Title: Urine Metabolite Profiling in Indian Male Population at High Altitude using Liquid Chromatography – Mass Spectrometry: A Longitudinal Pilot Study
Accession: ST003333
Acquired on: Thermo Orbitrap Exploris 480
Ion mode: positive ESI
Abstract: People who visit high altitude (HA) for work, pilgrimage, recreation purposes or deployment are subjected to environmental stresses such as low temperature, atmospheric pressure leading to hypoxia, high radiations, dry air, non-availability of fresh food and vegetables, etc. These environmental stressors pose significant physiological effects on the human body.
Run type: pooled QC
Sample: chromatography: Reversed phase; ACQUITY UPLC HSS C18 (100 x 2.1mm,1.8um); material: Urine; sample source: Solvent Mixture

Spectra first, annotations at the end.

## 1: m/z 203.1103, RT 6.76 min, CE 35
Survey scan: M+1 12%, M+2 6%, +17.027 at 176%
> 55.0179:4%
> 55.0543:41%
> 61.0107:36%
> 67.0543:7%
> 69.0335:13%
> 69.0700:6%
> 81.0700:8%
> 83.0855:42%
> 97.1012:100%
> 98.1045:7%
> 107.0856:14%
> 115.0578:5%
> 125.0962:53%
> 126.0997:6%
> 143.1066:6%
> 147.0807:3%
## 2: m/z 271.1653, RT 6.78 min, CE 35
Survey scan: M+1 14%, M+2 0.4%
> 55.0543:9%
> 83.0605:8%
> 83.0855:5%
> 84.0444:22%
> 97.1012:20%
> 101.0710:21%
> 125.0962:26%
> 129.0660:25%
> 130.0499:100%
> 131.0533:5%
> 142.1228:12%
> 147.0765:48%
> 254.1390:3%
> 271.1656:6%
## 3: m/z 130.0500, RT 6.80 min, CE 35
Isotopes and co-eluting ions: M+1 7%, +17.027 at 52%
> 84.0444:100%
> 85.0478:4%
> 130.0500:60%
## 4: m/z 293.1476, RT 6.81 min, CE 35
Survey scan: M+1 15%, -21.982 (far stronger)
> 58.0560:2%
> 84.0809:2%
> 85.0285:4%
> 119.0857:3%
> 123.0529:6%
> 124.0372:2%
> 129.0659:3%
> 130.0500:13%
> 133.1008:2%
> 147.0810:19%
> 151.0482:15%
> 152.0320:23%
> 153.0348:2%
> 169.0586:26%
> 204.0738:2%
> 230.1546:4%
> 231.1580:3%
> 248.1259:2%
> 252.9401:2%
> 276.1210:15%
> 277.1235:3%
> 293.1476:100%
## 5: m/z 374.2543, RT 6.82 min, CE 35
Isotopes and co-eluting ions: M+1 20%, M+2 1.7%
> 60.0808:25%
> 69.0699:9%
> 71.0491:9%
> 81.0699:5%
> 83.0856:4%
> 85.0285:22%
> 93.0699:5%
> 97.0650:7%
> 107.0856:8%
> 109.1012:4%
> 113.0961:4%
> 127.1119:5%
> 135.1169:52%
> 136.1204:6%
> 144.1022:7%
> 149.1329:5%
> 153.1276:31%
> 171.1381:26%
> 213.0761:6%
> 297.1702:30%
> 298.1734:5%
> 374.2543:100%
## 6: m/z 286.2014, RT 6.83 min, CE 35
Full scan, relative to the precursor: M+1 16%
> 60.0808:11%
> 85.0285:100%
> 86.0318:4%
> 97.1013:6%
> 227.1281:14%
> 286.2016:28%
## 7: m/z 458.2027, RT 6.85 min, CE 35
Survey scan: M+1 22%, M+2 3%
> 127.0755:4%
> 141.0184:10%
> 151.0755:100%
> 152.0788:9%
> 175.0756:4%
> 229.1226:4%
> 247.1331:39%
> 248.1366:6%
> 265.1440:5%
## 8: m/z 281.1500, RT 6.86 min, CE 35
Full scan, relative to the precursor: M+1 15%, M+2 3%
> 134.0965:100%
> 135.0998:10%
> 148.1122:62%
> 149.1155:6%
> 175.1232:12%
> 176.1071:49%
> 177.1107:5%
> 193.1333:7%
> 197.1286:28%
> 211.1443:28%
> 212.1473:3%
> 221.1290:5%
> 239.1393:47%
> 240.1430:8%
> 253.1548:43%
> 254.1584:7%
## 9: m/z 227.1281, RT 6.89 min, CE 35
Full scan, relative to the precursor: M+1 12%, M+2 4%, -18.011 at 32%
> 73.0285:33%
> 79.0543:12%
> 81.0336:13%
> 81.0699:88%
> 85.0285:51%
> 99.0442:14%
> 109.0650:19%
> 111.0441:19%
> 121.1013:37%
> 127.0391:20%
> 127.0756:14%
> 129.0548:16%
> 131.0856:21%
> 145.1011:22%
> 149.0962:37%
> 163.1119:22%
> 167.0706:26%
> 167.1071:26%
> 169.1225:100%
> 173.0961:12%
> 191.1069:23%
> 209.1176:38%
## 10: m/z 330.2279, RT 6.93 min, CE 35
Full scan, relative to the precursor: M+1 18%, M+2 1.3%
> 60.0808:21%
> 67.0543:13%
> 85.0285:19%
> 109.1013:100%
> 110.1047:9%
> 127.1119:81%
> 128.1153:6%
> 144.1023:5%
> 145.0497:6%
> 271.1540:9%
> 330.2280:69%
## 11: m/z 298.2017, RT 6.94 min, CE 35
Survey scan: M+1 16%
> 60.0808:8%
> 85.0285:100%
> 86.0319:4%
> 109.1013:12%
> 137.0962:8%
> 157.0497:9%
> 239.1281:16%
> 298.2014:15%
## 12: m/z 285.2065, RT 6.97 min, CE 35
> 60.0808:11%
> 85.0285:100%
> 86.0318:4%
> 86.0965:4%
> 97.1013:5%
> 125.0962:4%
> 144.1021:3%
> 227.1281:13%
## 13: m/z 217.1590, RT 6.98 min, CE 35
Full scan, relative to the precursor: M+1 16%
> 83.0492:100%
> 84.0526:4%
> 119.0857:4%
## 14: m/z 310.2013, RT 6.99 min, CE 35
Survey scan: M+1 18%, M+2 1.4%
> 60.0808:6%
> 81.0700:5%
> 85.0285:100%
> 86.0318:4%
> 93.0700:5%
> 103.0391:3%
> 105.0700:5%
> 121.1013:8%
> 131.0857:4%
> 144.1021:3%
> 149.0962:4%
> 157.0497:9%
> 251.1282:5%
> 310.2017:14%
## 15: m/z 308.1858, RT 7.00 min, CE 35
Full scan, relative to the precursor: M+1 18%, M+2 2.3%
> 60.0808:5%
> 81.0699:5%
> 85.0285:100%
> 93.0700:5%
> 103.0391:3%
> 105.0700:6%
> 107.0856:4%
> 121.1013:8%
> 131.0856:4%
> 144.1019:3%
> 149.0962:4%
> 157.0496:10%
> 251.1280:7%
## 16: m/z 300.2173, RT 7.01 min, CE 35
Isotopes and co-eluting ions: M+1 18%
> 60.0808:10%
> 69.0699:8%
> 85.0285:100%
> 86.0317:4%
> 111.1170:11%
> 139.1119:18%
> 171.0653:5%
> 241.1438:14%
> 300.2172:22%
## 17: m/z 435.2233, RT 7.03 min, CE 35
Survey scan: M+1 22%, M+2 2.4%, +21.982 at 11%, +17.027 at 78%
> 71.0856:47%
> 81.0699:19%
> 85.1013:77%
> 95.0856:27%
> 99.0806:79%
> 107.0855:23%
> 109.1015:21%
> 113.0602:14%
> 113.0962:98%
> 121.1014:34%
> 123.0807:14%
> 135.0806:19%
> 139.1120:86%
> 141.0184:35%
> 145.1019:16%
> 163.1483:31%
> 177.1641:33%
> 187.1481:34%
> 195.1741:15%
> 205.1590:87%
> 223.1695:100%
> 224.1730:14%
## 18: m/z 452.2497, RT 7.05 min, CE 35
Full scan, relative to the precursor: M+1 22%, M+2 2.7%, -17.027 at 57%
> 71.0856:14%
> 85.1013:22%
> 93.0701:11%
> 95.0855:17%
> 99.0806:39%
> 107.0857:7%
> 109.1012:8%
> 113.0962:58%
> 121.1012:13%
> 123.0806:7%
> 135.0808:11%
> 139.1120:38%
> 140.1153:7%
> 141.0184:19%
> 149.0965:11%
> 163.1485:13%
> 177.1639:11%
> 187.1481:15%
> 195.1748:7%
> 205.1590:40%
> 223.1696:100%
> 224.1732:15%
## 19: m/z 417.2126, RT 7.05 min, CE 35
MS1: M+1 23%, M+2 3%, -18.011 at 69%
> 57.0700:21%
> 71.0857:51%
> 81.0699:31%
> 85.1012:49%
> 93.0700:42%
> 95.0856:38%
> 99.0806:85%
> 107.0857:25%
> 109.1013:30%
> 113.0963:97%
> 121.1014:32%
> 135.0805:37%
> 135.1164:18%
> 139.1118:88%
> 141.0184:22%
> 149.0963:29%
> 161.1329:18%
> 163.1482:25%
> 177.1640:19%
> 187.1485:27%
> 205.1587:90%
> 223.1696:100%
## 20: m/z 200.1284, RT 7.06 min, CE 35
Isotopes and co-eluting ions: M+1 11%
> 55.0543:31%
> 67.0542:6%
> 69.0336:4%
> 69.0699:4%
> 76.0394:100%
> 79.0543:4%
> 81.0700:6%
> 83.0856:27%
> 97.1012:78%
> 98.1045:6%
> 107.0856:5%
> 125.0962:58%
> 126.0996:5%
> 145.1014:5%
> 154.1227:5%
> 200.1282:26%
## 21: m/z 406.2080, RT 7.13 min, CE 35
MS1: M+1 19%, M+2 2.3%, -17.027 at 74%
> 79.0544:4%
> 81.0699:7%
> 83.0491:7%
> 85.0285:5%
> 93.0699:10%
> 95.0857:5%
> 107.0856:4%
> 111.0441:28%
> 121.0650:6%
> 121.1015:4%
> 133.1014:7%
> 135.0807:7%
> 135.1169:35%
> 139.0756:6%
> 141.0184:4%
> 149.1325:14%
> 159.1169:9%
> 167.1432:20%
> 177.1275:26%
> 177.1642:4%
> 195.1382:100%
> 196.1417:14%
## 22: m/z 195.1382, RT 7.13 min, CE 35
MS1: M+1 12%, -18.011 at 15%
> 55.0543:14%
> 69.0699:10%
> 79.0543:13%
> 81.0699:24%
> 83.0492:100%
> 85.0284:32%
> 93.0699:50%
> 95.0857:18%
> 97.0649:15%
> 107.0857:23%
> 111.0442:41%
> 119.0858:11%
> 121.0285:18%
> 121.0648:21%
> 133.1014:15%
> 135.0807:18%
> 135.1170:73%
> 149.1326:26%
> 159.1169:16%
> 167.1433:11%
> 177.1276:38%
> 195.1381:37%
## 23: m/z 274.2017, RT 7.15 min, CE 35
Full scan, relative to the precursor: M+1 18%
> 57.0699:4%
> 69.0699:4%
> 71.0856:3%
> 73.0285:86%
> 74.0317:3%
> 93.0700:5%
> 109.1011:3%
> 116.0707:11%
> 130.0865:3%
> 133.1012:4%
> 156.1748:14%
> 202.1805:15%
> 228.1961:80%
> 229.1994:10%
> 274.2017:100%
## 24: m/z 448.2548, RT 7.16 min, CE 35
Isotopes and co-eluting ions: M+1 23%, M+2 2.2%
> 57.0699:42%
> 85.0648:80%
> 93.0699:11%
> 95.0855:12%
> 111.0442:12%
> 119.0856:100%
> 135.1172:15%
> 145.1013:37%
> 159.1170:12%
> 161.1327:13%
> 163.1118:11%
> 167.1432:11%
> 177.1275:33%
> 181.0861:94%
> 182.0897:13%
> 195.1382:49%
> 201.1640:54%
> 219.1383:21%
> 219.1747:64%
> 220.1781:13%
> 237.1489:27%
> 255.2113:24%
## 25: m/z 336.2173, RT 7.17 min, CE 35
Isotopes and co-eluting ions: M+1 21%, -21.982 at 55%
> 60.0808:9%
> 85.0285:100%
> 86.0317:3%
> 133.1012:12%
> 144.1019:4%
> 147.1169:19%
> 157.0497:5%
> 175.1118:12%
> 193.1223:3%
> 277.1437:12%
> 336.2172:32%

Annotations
1 (203.1103): Ion formula C10H19O2S+; adduct and structure open.
Fragment ions: m/z 143.1066 C8H15O2+ (loss of C2H4S) | m/z 125.0962 C8H13O+ (loss of C2H6OS) | m/z 115.0578 C6H11S+ (loss of C4H8O2) | m/z 107.0856 C8H11+ (loss of C2H8O2S) | m/z 97.1012 C7H13+ (loss of C3H6O2S) | m/z 83.0855 C6H11+ (loss of C4H8O2S) | m/z 81.0700 C6H9+ (loss of C4H10O2S) | m/z 69.0700 C5H9+ (loss of C5H10O2S) | m/z 69.0335 C4H5O+ (loss of C6H14OS) | m/z 67.0543 C5H7+ (loss of C5H12O2S) | m/z 61.0107 C2H5S+ (loss of C8H14O2) | m/z 55.0543 C4H7+ (loss of C6H12O2S) | m/z 55.0179 C3H3O+ (loss of C7H16OS)
2 (271.1653): Likely formula C13H22N2O4 ([M+H]+, ion C13H23N2O4+). Class: Carboxylic acids and derivatives.
Fragment ions: m/z 271.1656 C13H23N2O4+ (precursor) | m/z 147.0765 C5H11N2O3+ (loss of C8H12O) | m/z 142.1228 C8H16NO+ (loss of C5H7NO3) | m/z 130.0499 C5H8NO3+ (loss of C8H15NO) | m/z 129.0660 C5H9N2O2+ (loss of C8H14O2) | m/z 125.0962 C8H13O+ (loss of C5H10N2O3) | m/z 101.0710 C4H9N2O+ (loss of C9H14O3) | m/z 97.1012 C7H13+ (loss of C6H10N2O4) | m/z 84.0444 C4H6NO+ (loss of C9H17NO3) | m/z 83.0855 C6H11+ (loss of C7H12N2O4) | m/z 83.0605 C4H7N2+ (loss of C9H16O4) | m/z 55.0543 C4H7+
3 (130.0500): Ion formula C5H8NO3+; adduct and structure open. May be an in-source fragment.
Fragment ions: m/z 130.0500 C5H8NO3+ (precursor) | m/z 84.0444 C4H6NO+ (loss of CH2O2)
4 (293.1476): Ion formula C13H22N2NaO4+; adduct and structure open.
Fragment ions: m/z 293.1476 C13H22N2NaO4+ (precursor) | m/z 276.1210 C13H19NNaO4+ (loss of NH3) | m/z 248.1259 C12H19NNaO3+ (loss of CH3NO) | m/z 169.0586 C5H10N2NaO3+ (loss of C8H12O) | m/z 152.0320 C5H7NNaO3+ (loss of C8H15NO) | m/z 151.0482 C5H8N2NaO2+ (loss of C8H14O2) | m/z 147.0810 C10H11O+ (loss of C3H11N2NaO3) | m/z 133.1008 C10H13+ (loss of C3H9N2NaO4) | m/z 130.0500 C5H8NO3+ (loss of C8H14NNaO) | m/z 129.0659 C5H9N2O2+ (loss of C8H13NaO2) | m/z 124.0372 C4H7NNaO2+ (loss of C9H15NO2) | m/z 123.0529 C4H8N2NaO+ (loss of C9H14O3) | m/z 119.0857 C9H11+ (loss of C4H11N2NaO4) | m/z 85.0285 C4H5O2+ | m/z 84.0809 C5H10N+
5 (374.2543): acylcarnitine; CAR 12:1;O2; C19H35NO6; [M+H]+.
Fragment ions: m/z 374.2543 C19H36NO6+ (precursor) | m/z 297.1702 C16H25O5+ (loss of C3H11NO) | m/z 171.1381 C10H19O2+ | m/z 153.1276 C10H17O+ | m/z 149.1329 C11H17+ | m/z 144.1022 C7H14NO2+ | m/z 135.1169 C10H15+ | m/z 127.1119 C8H15O+ | m/z 113.0961 C7H13O+ | m/z 109.1012 C8H13+ | m/z 107.0856 C8H11+ | m/z 97.0650 C6H9O+ | m/z 93.0699 C7H9+ | m/z 85.0285 C4H5O2+ | m/z 83.0856 C6H11+ | m/z 81.0699 C6H9+ | m/z 71.0491 C4H7O+ | m/z 69.0699 C5H9+ | m/z 60.0808 C3H10N+
6 (286.2014): Ion formula C15H28NO4+; adduct and structure open. Class: Fatty Acyls.
Fragment ions: m/z 286.2016 C15H28NO4+ (precursor) | m/z 227.1281 C12H19O4+ (loss of C3H9N) | m/z 97.1013 C7H13+ (loss of C8H15NO4) | m/z 85.0285 C4H5O2+ | m/z 60.0808 C3H10N+
7 (458.2027): Likely formula C21H28O10 ([M+NH4]+, ion C21H32NO10+). Class: Organooxygen compounds.
Possible structures for C21H28O10 [M+NH4]+ (probability): gamma-CEHC glucuronide, Cc1c(OC2OC(C(=O)O)C(O)C(O)C2O)cc2c(c1C)OC(C)(CCC(=O)O)CC2, p=0.45 | something else, p=0.55
Fragment ions: m/z 265.1440 C15H21O4+ (loss of C6H11NO6) | m/z 247.1331 C15H19O3+ | m/z 229.1226 C15H17O2+ | m/z 151.0755 C9H11O2+ | m/z 141.0184 C6H5O4+
8 (281.1500): Likely formula C14H20N2O4 ([M+H]+, ion C14H21N2O4+). Class: Carboxylic acids and derivatives.
Possible structures for C14H20N2O4 [M+H]+ (probability): CC(=O)NC(CCCCn1c(C)ccc1C=O)C(=O)O (in silico), p=0.14 | CC(=O)NC1C=CC(CCC(NC(C)=O)C(=O)O)C=C1, p=0.09 | CC(=O)NC(CCCCn1cccc1C(C)=O)C(=O)O (in silico), p=0.04 | something else, p=0.73
Fragment ions: m/z 253.1548 C13H21N2O3+ (loss of CO) | m/z 239.1393 C12H19N2O3+ (loss of C2H2O) | m/z 221.1290 C12H17N2O2+ (loss of C2H4O2) | m/z 211.1443 C11H19N2O2+ (loss of C3H2O2) | m/z 197.1286 C10H17N2O2+ (loss of C4H4O2) | m/z 193.1333 C11H17N2O+ (loss of C3H4O3) | m/z 176.1071 C11H14NO+ (loss of C3H7NO3) | m/z 175.1232 C11H15N2+ (loss of C3H6O4) | m/z 148.1122 C10H14N+ (loss of C4H7NO4) | m/z 134.0965 C9H12N+ (loss of C5H9NO4)
9 (227.1281): Ion formula C12H19O4+; adduct and structure open.
Fragment ions: m/z 209.1176 C12H17O3+ (loss of H2O) | m/z 191.1069 C12H15O2+ (loss of 2 H2O) | m/z 173.0961 C12H13O+ (loss of 3 H2O) | m/z 169.1225 C10H17O2+ (loss of C2H2O2) | m/z 167.1071 C10H15O2+ (loss of C2H4O2) | m/z 167.0706 C9H11O3+ (loss of C3H8O) | m/z 163.1119 C11H15O+ (loss of CH2O2 + H2O) | m/z 149.0962 C10H13O+ (loss of C2H6O3) | m/z 145.1011 C11H13+ (loss of CH6O4) | m/z 131.0856 C10H11+ (loss of C2H8O4) | m/z 129.0548 C6H9O3+ (loss of C6H10O) | m/z 127.0756 C7H11O2+ (loss of C5H8O2) | m/z 127.0391 C6H7O3+ (loss of C6H12O) | m/z 121.1013 C9H13+ (loss of C3H6O4) | m/z 111.0441 C6H7O2+ (loss of C6H12O2) | m/z 109.0650 C7H9O+ (loss of C5H10O3) | m/z 99.0442 C5H7O2+ (loss of C7H12O2) | m/z 85.0285 C4H5O2+ (loss of C8H14O2) | m/z 81.0699 C6H9+ (loss of C6H10O4) | m/z 81.0336 C5H5O+ (loss of C7H14O3) | m/z 79.0543 C6H7+ (loss of C6H12O4) | m/z 73.0285 C3H5O2+ (loss of C9H14O2)
10 (330.2279): Likely formula C17H31NO5 ([M+H]+, ion C17H32NO5+).
Fragment ions: m/z 330.2280 C17H32NO5+ (precursor) | m/z 271.1540 C14H23O5+ (loss of C3H9N) | m/z 145.0497 C6H9O4+ (loss of C11H23NO) | m/z 144.1023 C7H14NO2+ (loss of C10H18O3) | m/z 127.1119 C8H15O+ | m/z 109.1013 C8H13+ | m/z 85.0285 C4H5O2+ | m/z 67.0543 C5H7+ | m/z 60.0808 C3H10N+
11 (298.2017): Lipid: CAR 9:2 (C16H27NO4, [M+H]+). Double-bond position and branching are not determined.
Fragment ions: m/z 298.2014 C16H28NO4+ (precursor) | m/z 239.1281 C13H19O4+ (loss of C3H9N) | m/z 157.0497 C7H9O4+ (loss of C9H19N) | m/z 137.0962 C9H13O+ (loss of C7H15NO3) | m/z 109.1013 C8H13+ (loss of C8H15NO4) | m/z 85.0285 C4H5O2+ | m/z 60.0808 C3H10N+
12 (285.2065): Ion formula C16H29O4+; adduct and structure open.
Fragment ions: m/z 227.1281 C12H19O4+ (loss of C4H10) | m/z 97.1013 C7H13+ (loss of C9H16O4) | m/z 85.0285 C4H5O2+
13 (217.1590): Ion formula C15H21O+; adduct and structure open.
Fragment ions: m/z 83.0492 C5H7O+ (loss of C10H14)
14 (310.2013): Lipid: CAR 10:3 (C17H27NO4, [M+H]+). Double-bond position and branching are not determined.
Fragment ions: m/z 310.2017 C17H28NO4+ (precursor) | m/z 251.1282 C14H19O4+ (loss of C3H9N) | m/z 157.0497 C7H9O4+ (loss of C10H19N) | m/z 149.0962 C10H13O+ (loss of C7H15NO3) | m/z 121.1013 C9H13+ (loss of C8H15NO4) | m/z 105.0700 C8H9+ | m/z 93.0700 C7H9+ | m/z 85.0285 C4H5O2+ | m/z 81.0700 C6H9+ | m/z 60.0808 C3H10N+
15 (308.1858): Ion formula C17H26NO4+; adduct and structure open. Class: Fatty Acyls.
Fragment ions: m/z 251.1280 C14H19O4+ (loss of C3H7N) | m/z 157.0496 C7H9O4+ (loss of C10H17N) | m/z 149.0962 C10H13O+ (loss of C7H13NO3) | m/z 131.0856 C10H11+ (loss of C7H15NO4) | m/z 121.1013 C9H13+ (loss of C8H13NO4) | m/z 105.0700 C8H9+ | m/z 93.0700 C7H9+ | m/z 85.0285 C4H5O2+ | m/z 81.0699 C6H9+ | m/z 60.0808 C3H10N+
16 (300.2173): acylcarnitine; CAR 9:1; C16H29NO4; [M+H]+.
Fragment ions: m/z 300.2172 C16H30NO4+ (precursor) | m/z 241.1438 C13H21O4+ (loss of C3H9N) | m/z 171.0653 C8H11O4+ (loss of C8H19N) | m/z 139.1119 C9H15O+ (loss of C7H15NO3) | m/z 111.1170 C8H15+ (loss of C8H15NO4) | m/z 85.0285 C4H5O2+ | m/z 69.0699 C5H9+ | m/z 60.0808 C3H10N+
17 (435.2233): Likely formula C20H34O10 ([M+H]+, ion C20H35O10+).
Fragment ions: m/z 223.1695 C14H23O2+ | m/z 205.1590 C14H21O+ | m/z 195.1741 C13H23O+ | m/z 187.1481 C14H19+ | m/z 177.1641 C13H21+ | m/z 163.1483 C12H19+ | m/z 145.1019 C11H13+ | m/z 141.0184 C6H5O4+ | m/z 139.1120 C9H15O+ | m/z 135.0806 C9H11O+ | m/z 123.0807 C8H11O+ | m/z 121.1014 C9H13+ | m/z 113.0962 C7H13O+ | m/z 113.0602 C6H9O2+ | m/z 109.1015 C8H13+ | m/z 107.0855 C8H11+ | m/z 99.0806 C6H11O+ | m/z 95.0856 C7H11+ | m/z 85.1013 C6H13+ | m/z 81.0699 C6H9+ | m/z 71.0856 C5H11+
18 (452.2497): Likely formula C20H34O10 ([M+NH4]+, ion C20H38NO10+).
Fragment ions: m/z 223.1696 C14H23O2+ | m/z 205.1590 C14H21O+ | m/z 195.1748 C13H23O+ | m/z 187.1481 C14H19+ | m/z 177.1639 C13H21+ | m/z 163.1485 C12H19+ | m/z 149.0965 C10H13O+ | m/z 141.0184 C6H5O4+ | m/z 139.1120 C9H15O+ | m/z 135.0808 C9H11O+ | m/z 123.0806 C8H11O+ | m/z 121.1012 C9H13+ | m/z 113.0962 C7H13O+ | m/z 109.1012 C8H13+ | m/z 107.0857 C8H11+ | m/z 99.0806 C6H11O+ | m/z 95.0855 C7H11+ | m/z 93.0701 C7H9+ | m/z 85.1013 C6H13+ | m/z 71.0856 C5H11+
19 (417.2126): Ion formula C20H33O9+; adduct and structure open.
Fragment ions: m/z 223.1696 C14H23O2+ (loss of C6H10O7) | m/z 205.1587 C14H21O+ | m/z 187.1485 C14H19+ | m/z 177.1640 C13H21+ | m/z 163.1482 C12H19+ | m/z 161.1329 C12H17+ | m/z 149.0963 C10H13O+ | m/z 141.0184 C6H5O4+ | m/z 139.1118 C9H15O+ | m/z 135.1164 C10H15+ | m/z 135.0805 C9H11O+ | m/z 121.1014 C9H13+ | m/z 113.0963 C7H13O+ | m/z 109.1013 C8H13+ | m/z 107.0857 C8H11+ | m/z 99.0806 C6H11O+ | m/z 95.0856 C7H11+ | m/z 93.0700 C7H9+ | m/z 85.1012 C6H13+ | m/z 81.0699 C6H9+ | m/z 71.0857 C5H11+ | m/z 57.0700 C4H9+
20 (200.1284): Level 3: related to the [M+H-H2O]+ ion of 3-hydroxynonanoyl glycine, CCCCCCC(O)CC(=O)NCC(=O)O, with -CH2 (-14.0157 Da). (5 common, 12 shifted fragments) That gives C10H18NO3+. The link is tentative.
Fragment ions: m/z 200.1282 C10H18NO3+ (precursor) | m/z 154.1227 C9H16NO+ (loss of CH2O2) | m/z 125.0962 C8H13O+ (loss of C2H5NO2) | m/z 107.0856 C8H11+ (loss of C2H7NO3) | m/z 97.1012 C7H13+ (loss of C3H5NO3) | m/z 83.0856 C6H11+ (loss of C4H7NO3) | m/z 81.0700 C6H9+ (loss of C4H9NO3) | m/z 79.0543 C6H7+ (loss of C4H11NO3) | m/z 76.0394 C2H6NO2+ (loss of C8H12O) | m/z 69.0699 C5H9+ (loss of C5H9NO3) | m/z 69.0336 C4H5O+ (loss of C6H13NO2) | m/z 67.0542 C5H7+ (loss of C5H11NO3) | m/z 55.0543 C4H7+ (loss of C6H11NO3)
21 (406.2080): Likely formula C18H28O9 ([M+NH4]+, ion C18H32NO9+).
Fragment ions: m/z 195.1382 C12H19O2+ | m/z 177.1642 C13H21+ | m/z 177.1275 C12H17O+ | m/z 167.1432 C11H19O+ | m/z 159.1169 C12H15+ | m/z 149.1325 C11H17+ | m/z 141.0184 C6H5O4+ | m/z 139.0756 C8H11O2+ | m/z 135.1169 C10H15+ | m/z 135.0807 C9H11O+ | m/z 133.1014 C10H13+ | m/z 121.1015 C9H13+ | m/z 121.0650 C8H9O+ | m/z 111.0441 C6H7O2+ | m/z 107.0856 C8H11+ | m/z 95.0857 C7H11+ | m/z 93.0699 C7H9+ | m/z 85.0285 C4H5O2+ | m/z 83.0491 C5H7O+ | m/z 81.0699 C6H9+
22 (195.1382): Ion formula C12H19O2+; adduct and structure open.
Fragment ions: m/z 195.1381 C12H19O2+ (precursor) | m/z 177.1276 C12H17O+ (loss of H2O) | m/z 167.1433 C11H19O+ (loss of CO) | m/z 159.1169 C12H15+ (loss of 2 H2O) | m/z 149.1326 C11H17+ (loss of CH2O2) | m/z 135.1170 C10H15+ (loss of C2H4O2) | m/z 135.0807 C9H11O+ (loss of C3H8O) | m/z 133.1014 C10H13+ (loss of C2H6O2) | m/z 121.0648 C8H9O+ (loss of C4H10O) | m/z 119.0858 C9H11+ (loss of C3H8O2) | m/z 111.0442 C6H7O2+ (loss of C6H12) | m/z 107.0857 C8H11+ (loss of C4H8O2) | m/z 97.0649 C6H9O+ (loss of C6H10O) | m/z 95.0857 C7H11+ (loss of C5H8O2) | m/z 93.0699 C7H9+ (loss of C5H10O2) | m/z 85.0284 C4H5O2+ (loss of C8H14) | m/z 83.0492 C5H7O+ (loss of C7H12O) | m/z 81.0699 C6H9+ (loss of C6H10O2) | m/z 79.0543 C6H7+ (loss of C6H12O2) | m/z 69.0699 C5H9+ (loss of C7H10O2) | m/z 55.0543 C4H7+ (loss of C8H12O2)
23 (274.2017): Ion formula C14H28NO4+; adduct and structure open. Class: Carboxylic acids and derivatives.
Fragment ions: m/z 274.2017 C14H28NO4+ (precursor) | m/z 228.1961 C13H26NO2+ (loss of CH2O2) | m/z 202.1805 C11H24NO2+ (loss of C3H4O2) | m/z 156.1748 C10H22N+ (loss of C4H6O4) | m/z 133.1012 C10H13+ (loss of C4H15NO4) | m/z 116.0707 C5H10NO2+ (loss of C9H18O2) | m/z 93.0700 C7H9+ (loss of C7H19NO4) | m/z 73.0285 C3H5O2+ | m/z 69.0699 C5H9+ | m/z 57.0699 C4H9+
24 (448.2548): Ion formula probably C21H38NO9+.
Fragment ions: m/z 255.2113 C19H27+ (loss of C2H11NO9) | m/z 237.1489 C14H21O3+ | m/z 219.1747 C15H23O+ | m/z 219.1383 C14H19O2+ | m/z 201.1640 C15H21+ | m/z 195.1382 C12H19O2+ | m/z 181.0861 C10H13O3+ | m/z 177.1275 C12H17O+ | m/z 167.1432 C11H19O+ | m/z 163.1118 C11H15O+ | m/z 161.1327 C12H17+ | m/z 159.1170 C12H15+ | m/z 145.1013 C11H13+ | m/z 135.1172 C10H15+ | m/z 119.0856 C9H11+ | m/z 111.0442 C6H7O2+ | m/z 95.0855 C7H11+ | m/z 93.0699 C7H9+ | m/z 85.0648 C5H9O+ | m/z 57.0699 C4H9+
25 (336.2173): Ion formula C19H30NO4+; adduct and structure open. Class: Fatty Acyls.
Fragment ions: m/z 336.2172 C19H30NO4+ (precursor) | m/z 277.1437 C16H21O4+ (loss of C3H9N) | m/z 175.1118 C12H15O+ (loss of C7H15NO3) | m/z 157.0497 C7H9O4+ (loss of C12H21N) | m/z 147.1169 C11H15+ (loss of C8H15NO4) | m/z 144.1019 C7H14NO2+ (loss of C12H16O2) | m/z 133.1012 C10H13+ | m/z 85.0285 C4H5O2+ | m/z 60.0808 C3H10N+
